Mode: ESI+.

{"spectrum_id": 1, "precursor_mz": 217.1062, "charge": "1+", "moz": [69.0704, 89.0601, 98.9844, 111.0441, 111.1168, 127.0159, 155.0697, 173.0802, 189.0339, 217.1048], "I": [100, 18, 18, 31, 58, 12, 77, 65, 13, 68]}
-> Not annotated. Retention 2.7 min.

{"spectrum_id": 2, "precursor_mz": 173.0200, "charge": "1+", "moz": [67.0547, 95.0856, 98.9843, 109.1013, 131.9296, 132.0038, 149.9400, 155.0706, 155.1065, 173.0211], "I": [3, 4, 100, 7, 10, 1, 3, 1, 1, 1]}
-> Likely formula C3H9O6P ([M+H]+, ion C3H10O6P+). Confidence 0.98. Retention 2.6 min.
Annotated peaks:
98.9843 H4O4P+ (C3H6O2 lost)
173.0211 precursor
Chance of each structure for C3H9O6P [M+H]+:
Glycerol 3-phosphate, O=P(O)(O)OCC(O)CO, p=0.38
Glycerol 2-phosphate, O=P(O)(O)OC(CO)CO, p=0.11
1,2-dihydroxypropyl dihydrogen phosphate, CC(O)C(O)OP(=O)(O)O, p=0.05
1,1-dihydroxypropan-2-yl dihydrogen phosphate, CC(OP(=O)(O)O)C(O)O, p=0.04
none of these, p=0.42

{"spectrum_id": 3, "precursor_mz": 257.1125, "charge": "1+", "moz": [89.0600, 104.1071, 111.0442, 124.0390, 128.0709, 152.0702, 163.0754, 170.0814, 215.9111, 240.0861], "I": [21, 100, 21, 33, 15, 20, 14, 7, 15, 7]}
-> Likely formula C11H16N2O5 ([M+H]+, ion C11H17N2O5+). Confidence 0.71. Retention 2.4 min.
Annotated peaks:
89.0600 C4H9O2+ (C7H8N2O3 lost)
104.1071 C5H14NO+ (C6H3NO4 lost)
111.0442 C6H7O2+ (C5H10N2O3 lost)
124.0390 C6H6NO2+ (C5H11NO3 lost)
128.0709 C6H10NO2+ (C5H7NO3 lost)
152.0702 C8H10NO2+ (C3H7NO3 lost)
163.0754 C10H11O2+ (CH6N2O3 lost)
170.0814 C8H12NO3+ (C3H5NO2 lost)
240.0861 C11H14NO5+ (NH3 lost)

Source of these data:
Organisms in the study include: Bacteria, Fungi
Acquired on: Q Exactive Plus
Study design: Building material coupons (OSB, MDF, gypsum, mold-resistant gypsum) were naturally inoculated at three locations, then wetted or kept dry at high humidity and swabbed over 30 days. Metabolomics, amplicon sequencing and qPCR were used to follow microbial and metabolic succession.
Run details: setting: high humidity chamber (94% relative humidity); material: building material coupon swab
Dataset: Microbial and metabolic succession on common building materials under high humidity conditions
